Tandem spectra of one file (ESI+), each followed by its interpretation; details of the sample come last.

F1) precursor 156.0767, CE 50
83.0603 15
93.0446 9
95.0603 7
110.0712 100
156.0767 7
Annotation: [M+H]+, C6H9N3O2, NC(Cc1cnc[nH]1)C(=O)O, histidine [level 2]. Elutes at 10.1 min.
Peak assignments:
m/z 156.0767 C6H10N3O2+ (precursor)
m/z 110.0712 C5H8N3+ histidine immonium
m/z 95.0603 C5H7N2+ loss of CH3NO2
m/z 93.0446 C5H5N2+ loss of CH5NO2
m/z 83.0603 C4H7N2+ from *Cc1cnc[nH]1

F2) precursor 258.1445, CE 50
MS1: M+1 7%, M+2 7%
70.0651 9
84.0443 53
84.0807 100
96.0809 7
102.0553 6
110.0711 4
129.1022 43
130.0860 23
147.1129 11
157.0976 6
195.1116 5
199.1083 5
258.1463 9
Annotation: Ion formula C11H20N3O4+; adduct and structure open. (p = 1.00). Elutes at 10.1 min.
Peak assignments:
m/z 258.1463 C11H20N3O4+ (precursor)
m/z 199.1083 C9H15N2O3+ loss of C2H5NO
m/z 157.0976 C7H13N2O2+ loss of C4H7NO2
m/z 147.1129 C6H15N2O2+ loss of C5H5NO2
m/z 130.0860 C6H12NO2+ loss of C5H8N2O2
m/z 129.1022 C6H13N2O+ loss of C5H7NO3
m/z 110.0711 C5H8N3+ loss of C6H12O4
m/z 102.0553 C4H8NO2+ loss of C7H12N2O2
m/z 96.0809 C6H10N+ loss of C5H10N2O4
m/z 84.0807 C5H10N+ loss of C6H10N2O4
m/z 84.0443 C4H6NO+ loss of C7H14N2O3
m/z 70.0651 C4H8N+ loss of C7H12N2O4

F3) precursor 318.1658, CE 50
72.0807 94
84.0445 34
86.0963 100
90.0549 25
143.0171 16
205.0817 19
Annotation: Likely formula C13H23N3O6 ([M+H]+, ion C13H24N3O6+). (p = 0.95). Elutes at 10.1 min.
Ranked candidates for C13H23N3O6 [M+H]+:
Leu-Asp-Ala, CC(C)CC(N)C(=O)NC(CC(=O)O)C(=O)NC(C)C(=O)O, p=0.15
Ile-Asp-Ala, CCC(C)C(N)C(=O)NC(CC(=O)O)C(=O)NC(C)C(=O)O, p=0.08
not listed, p=0.77
Peak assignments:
m/z 205.0817 C7H13N2O5+ loss of C6H11NO
m/z 90.0549 C3H8NO2+
m/z 86.0963 C5H12N+
m/z 84.0445 C4H6NO+
m/z 72.0807 C4H10N+

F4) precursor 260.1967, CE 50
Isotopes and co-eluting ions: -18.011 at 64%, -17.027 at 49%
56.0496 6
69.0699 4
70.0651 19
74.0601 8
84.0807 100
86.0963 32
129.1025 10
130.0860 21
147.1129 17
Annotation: Likely formula C12H25N3O3 ([M+H]+, ion C12H26N3O3+). Class: Carboxylic acids and derivatives. (p = 0.97). Elutes at 10.1 min.
Peak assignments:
m/z 147.1129 C6H15N2O2+ loss of C6H11NO
m/z 130.0860 C6H12NO2+ loss of C6H14N2O
m/z 129.1025 C6H13N2O+ loss of C6H13NO2
m/z 86.0963 C5H12N+ loss of C7H14N2O3
m/z 84.0807 C5H10N+ loss of C7H16N2O3
m/z 74.0601 C3H8NO+ loss of C9H18N2O2
m/z 70.0651 C4H8N+ loss of C8H18N2O3
m/z 69.0699 C5H9+ loss of C7H17N3O3
m/z 56.0496 C3H6N+

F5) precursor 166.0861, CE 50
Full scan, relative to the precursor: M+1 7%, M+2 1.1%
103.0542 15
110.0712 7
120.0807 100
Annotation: Likely formula C9H11NO2 ([M+H]+, ion C9H12NO2+). Class: Carboxylic acids and derivatives. (p = 1.00). Elutes at 10.1 min.
Ranked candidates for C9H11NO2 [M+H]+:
Phenylalanine, NC(Cc1ccccc1)C(=O)O, p=0.37
not listed, p=0.63
Peak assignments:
m/z 120.0807 C8H10N+ loss of CH2O2
m/z 103.0542 C8H7+ loss of CH5NO2

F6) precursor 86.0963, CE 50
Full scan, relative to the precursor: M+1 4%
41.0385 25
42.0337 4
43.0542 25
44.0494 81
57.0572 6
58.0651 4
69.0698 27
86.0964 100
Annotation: Ion formula C5H12N+; adduct and structure open. Possibly formed in the source. (p = 1.00). Elutes at 10.1 min.
Peak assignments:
m/z 86.0964 C5H12N+ (precursor)
m/z 69.0698 C5H9+ loss of NH3
m/z 58.0651 C3H8N+ loss of C2H4
m/z 44.0494 C2H6N+ loss of C3H6
m/z 43.0542 C3H7+ loss of C2H5N
m/z 42.0337 C2H4N+ loss of C3H8
m/z 41.0385 C3H5+ loss of C2H7N

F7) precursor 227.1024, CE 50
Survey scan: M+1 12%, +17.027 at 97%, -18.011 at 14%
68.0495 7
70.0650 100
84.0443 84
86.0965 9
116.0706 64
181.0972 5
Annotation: PyroGlu-Pro, C10H14N2O4, [M+H]+, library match (level 2). SMILES O=C1CCC(C(=O)N2CCCC2C(=O)O)N1. Class: Organic acids and derivatives / Carboxylic acids and derivatives. Elutes at 10.1 min.
Peak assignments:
m/z 181.0972 C9H13N2O2+ loss of CH2O2
m/z 116.0706 C5H10NO2+ loss of C5H5NO2
m/z 84.0443 C4H6NO+ from *C1CCC(=O)N1
m/z 70.0650 C4H8N+ pyrrolinium (proline/pyrrolidine immonium)

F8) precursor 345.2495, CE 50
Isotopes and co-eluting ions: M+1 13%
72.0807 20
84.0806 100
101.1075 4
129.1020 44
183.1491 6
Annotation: Likely formula C16H32N4O4 ([M+H]+, ion C16H33N4O4+). (p = 0.99). Elutes at 10.1 min.
Ranked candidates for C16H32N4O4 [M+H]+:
Lys-Val-Val, CC(C)C(NC(=O)C(NC(=O)C(N)CCCCN)C(C)C)C(=O)O, p=0.30
Val-Lys-Val, CC(C)C(N)C(=O)NC(CCCCN)C(=O)NC(C(=O)O)C(C)C, p=0.04
not listed, p=0.66
Peak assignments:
m/z 183.1491 C10H19N2O+ loss of C6H14N2O3
m/z 129.1020 C6H13N2O+
m/z 101.1075 C5H13N2+
m/z 84.0806 C5H10N+
m/z 72.0807 C4H10N+

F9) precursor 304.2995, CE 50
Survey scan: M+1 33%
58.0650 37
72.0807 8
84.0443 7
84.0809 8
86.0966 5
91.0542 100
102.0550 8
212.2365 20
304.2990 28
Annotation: Benzododecinium, CCCCCCCCCCCC[N+](C)(C)Cc1ccccc1 or a close isomer (C21H38N, [M]+). Class: Benzene and substituted derivatives. (p = 0.95). Elutes at 10.1 min.
Ranked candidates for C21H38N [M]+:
Benzododecinium, CCCCCCCCCCCC[N+](C)(C)Cc1ccccc1, p=0.95
not listed, p=0.05
Peak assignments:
m/z 304.2990 C21H38N+ (precursor)
m/z 212.2365 C14H30N+ loss of C7H8
m/z 91.0542 C7H7+
m/z 86.0966 C5H12N+
m/z 84.0809 C5H10N+
m/z 72.0807 C4H10N+
m/z 58.0650 C3H8N+

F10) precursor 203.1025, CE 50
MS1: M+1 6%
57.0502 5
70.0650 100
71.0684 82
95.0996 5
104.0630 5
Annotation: Ion formula C8H15N2O4+; adduct and structure open. Class: Carboxylic acids and derivatives. Possibly formed in the source. (p = 0.98). Elutes at 10.1 min.
Peak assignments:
m/z 70.0650 C4H8N+ loss of C4H7NO4

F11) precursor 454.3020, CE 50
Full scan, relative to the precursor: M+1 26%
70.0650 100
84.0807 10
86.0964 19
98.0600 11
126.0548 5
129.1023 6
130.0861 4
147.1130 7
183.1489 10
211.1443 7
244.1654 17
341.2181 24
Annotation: Likely formula C22H39N5O5 ([M+H]+, ion C22H40N5O5+). Class: Polypeptides. (p = 1.00). Elutes at 10.1 min.
Ranked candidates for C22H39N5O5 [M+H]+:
CCC(C)C(N)C(=O)N1CCCC1C(=O)N1CCCC1C(=O)NC(CCCCN)C(=O)O (in silico), p=0.20
not listed, p=0.80
Peak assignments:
m/z 341.2181 C16H29N4O4+ loss of C6H11NO
m/z 244.1654 C11H22N3O3+
m/z 211.1443 C11H19N2O2+
m/z 183.1489 C10H19N2O+
m/z 147.1130 C6H15N2O2+
m/z 130.0861 C6H12NO2+
m/z 129.1023 C6H13N2O+
m/z 126.0548 C6H8NO2+
m/z 98.0600 C5H8NO+
m/z 86.0964 C5H12N+
m/z 84.0807 C5H10N+
m/z 70.0650 C4H8N+

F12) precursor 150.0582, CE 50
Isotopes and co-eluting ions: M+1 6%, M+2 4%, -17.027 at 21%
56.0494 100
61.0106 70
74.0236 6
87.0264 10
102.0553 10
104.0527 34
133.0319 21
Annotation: C5H11NO2S, seen as [M+H]+. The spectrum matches Methionine, CSCCC(N)C(=O)O (MSI level 2). Elutes at 10.1 min.
Peak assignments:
m/z 133.0319 C5H9O2S+ loss of NH3
m/z 104.0527 C4H10NS+ loss of CH2O2
m/z 102.0553 C4H8NO2+ loss of CH4S
m/z 87.0264 C4H7S+ loss of CH5NO2
m/z 74.0236 C2H4NO2+ loss of C3H8S
m/z 61.0106 C2H5S+ loss of C3H7NO2
m/z 56.0494 C3H6N+ loss of C2H6O2S

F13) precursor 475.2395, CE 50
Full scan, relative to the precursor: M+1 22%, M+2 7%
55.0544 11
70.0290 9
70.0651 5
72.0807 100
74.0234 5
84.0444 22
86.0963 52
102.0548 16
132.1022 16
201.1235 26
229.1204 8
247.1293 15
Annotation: Ion formula C20H35N4O9+; adduct and structure open. (p = 1.00). Elutes at 10.1 min.
Peak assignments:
m/z 247.1293 C10H19N2O5+
m/z 201.1235 C9H17N2O3+
m/z 132.1022 C6H14NO2+
m/z 102.0548 C4H8NO2+
m/z 86.0963 C5H12N+
m/z 84.0444 C4H6NO+
m/z 74.0234 C2H4NO2+
m/z 72.0807 C4H10N+
m/z 70.0651 C4H8N+
m/z 70.0290 C3H4NO+
m/z 55.0544 C4H7+

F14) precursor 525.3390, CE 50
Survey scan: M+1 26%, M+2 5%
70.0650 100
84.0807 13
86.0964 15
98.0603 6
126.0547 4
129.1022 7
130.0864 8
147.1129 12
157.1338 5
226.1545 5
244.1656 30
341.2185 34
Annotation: Likely formula C25H44N6O6 ([M+H]+, ion C25H45N6O6+). Class: Polypeptides. (p = 1.00). Elutes at 10.1 min.
Ranked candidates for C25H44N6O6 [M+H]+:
CCC(C)C(NC(=O)C(C)N)C(=O)N1CCCC1C(=O)N1CCCC1C(=O)NC(CCCCN)C(=O)O (in silico), p=0.15
CC(C)CC(NC(=O)C(C)N)C(=O)N1CCCC1C(=O)N1CCCC1C(=O)NC(CCCCN)C(=O)O (in silico), p=0.09
not listed, p=0.76
Peak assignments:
m/z 341.2185 C16H29N4O4+ loss of C9H16N2O2
m/z 244.1656 C11H22N3O3+
m/z 226.1545 C11H20N3O2+
m/z 157.1338 C8H17N2O+
m/z 147.1129 C6H15N2O2+
m/z 130.0864 C6H12NO2+
m/z 129.1022 C6H13N2O+
m/z 126.0547 C6H8NO2+
m/z 98.0603 C5H8NO+
m/z 86.0964 C5H12N+
m/z 84.0807 C5H10N+
m/z 70.0650 C4H8N+

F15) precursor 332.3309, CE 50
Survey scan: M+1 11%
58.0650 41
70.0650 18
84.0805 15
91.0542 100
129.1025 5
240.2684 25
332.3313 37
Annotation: Ion formula C23H42N+; adduct and structure open. Class: Benzene and substituted derivatives. (p = 1.00). Elutes at 10.2 min.
Peak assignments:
m/z 332.3313 C23H42N+ (precursor)
m/z 240.2684 C16H34N+ loss of C7H8
m/z 91.0542 C7H7+
m/z 84.0805 C5H10N+
m/z 70.0650 C4H8N+
m/z 58.0650 C3H8N+

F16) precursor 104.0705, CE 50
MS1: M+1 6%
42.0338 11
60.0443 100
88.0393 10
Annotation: Ion formula C4H10NO2+; adduct and structure open. (p = 0.99). Elutes at 10.2 min.
Peak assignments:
m/z 88.0393 C3H6NO2+ loss of CH4
m/z 60.0443 C2H6NO+ loss of C2H4O
m/z 42.0338 C2H4N+ loss of C2H6O2

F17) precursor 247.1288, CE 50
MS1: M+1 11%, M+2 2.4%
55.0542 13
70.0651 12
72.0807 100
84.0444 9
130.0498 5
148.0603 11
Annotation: C10H18N2O5, seen as [M+H]+. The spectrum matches Val-Glu, CC(C)C(N)C(=O)NC(CCC(=O)O)C(=O)O (MSI level 2). Compound class: Carboxylic acids and derivatives. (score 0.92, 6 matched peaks) Possibly an in-source product of F13. Elutes at 10.2 min.
Peak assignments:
m/z 148.0603 C5H10NO4+ from *NC(CCC(=O)O)C(=O)O
m/z 130.0498 C5H8NO3+ loss of C5H11NO2
m/z 84.0444 C4H6NO+ loss of C6H13NO4
m/z 72.0807 C4H10N+ valine immonium
m/z 55.0542 C4H7+ loss of C6H12N2O5

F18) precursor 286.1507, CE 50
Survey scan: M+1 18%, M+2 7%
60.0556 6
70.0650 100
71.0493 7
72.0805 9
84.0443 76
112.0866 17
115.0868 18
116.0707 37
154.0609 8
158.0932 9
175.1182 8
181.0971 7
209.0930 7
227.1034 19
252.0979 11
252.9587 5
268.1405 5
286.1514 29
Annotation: Likely formula C11H19N5O4 ([M+H]+, ion C11H20N5O4+). (p = 0.92). Elutes at 10.2 min.
Ranked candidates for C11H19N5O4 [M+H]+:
NC(N)=NCCCC(NC(=O)C1CCC(=O)N1)C(=O)O, p=0.17
not listed, p=0.83
Peak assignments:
m/z 286.1514 C11H20N5O4+ (precursor)
m/z 268.1405 C11H18N5O3+ loss of H2O
m/z 227.1034 C10H15N2O4+ loss of CH5N3
m/z 181.0971 C9H13N2O2+ loss of C2H7N3O2
m/z 175.1182 C6H15N4O2+ loss of C5H5NO2
m/z 154.0609 C6H8N3O2+ loss of C5H12N2O2
m/z 116.0707 C5H10NO2+ loss of C6H10N4O2
m/z 115.0868 C5H11N2O+ loss of C6H9N3O3
m/z 112.0866 C5H10N3+ loss of C6H10N2O4
m/z 84.0443 C4H6NO+
m/z 72.0805 C4H10N+
m/z 71.0493 C4H7O+
m/z 70.0650 C4H8N+

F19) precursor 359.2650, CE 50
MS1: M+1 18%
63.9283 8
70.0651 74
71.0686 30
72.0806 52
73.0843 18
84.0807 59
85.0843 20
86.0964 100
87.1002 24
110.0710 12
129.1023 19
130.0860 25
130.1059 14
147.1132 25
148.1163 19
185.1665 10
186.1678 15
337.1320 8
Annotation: Likely formula C17H34N4O4 ([M+H]+, ion C17H35N4O4+). (p = 0.90). Elutes at 10.2 min.
Peak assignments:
m/z 147.1132 C6H15N2O2+
m/z 130.0860 C6H12NO2+
m/z 129.1023 C6H13N2O+
m/z 110.0710 C5H8N3+
m/z 86.0964 C5H12N+
m/z 84.0807 C5H10N+
m/z 72.0806 C4H10N+
m/z 70.0651 C4H8N+

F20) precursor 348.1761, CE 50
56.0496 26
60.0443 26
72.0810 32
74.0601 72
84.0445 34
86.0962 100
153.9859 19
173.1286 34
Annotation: Likely formula C14H25N3O7 ([M+H]+, ion C14H26N3O7+). (p = 0.96). Elutes at 10.2 min.
Peak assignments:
m/z 173.1286 C8H17N2O2+ loss of C6H9NO5
m/z 86.0962 C5H12N+
m/z 84.0445 C4H6NO+
m/z 74.0601 C3H8NO+
m/z 72.0810 C4H10N+
m/z 60.0443 C2H6NO+
m/z 56.0496 C3H6N+

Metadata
Sample origin: Escherichia coli
MS platform: Thermo Orbitrap Exploris 240
Strain: clinical isolate
Dose: 4x MIC
Material: culture supernatant
Time: 4 h
Dataset: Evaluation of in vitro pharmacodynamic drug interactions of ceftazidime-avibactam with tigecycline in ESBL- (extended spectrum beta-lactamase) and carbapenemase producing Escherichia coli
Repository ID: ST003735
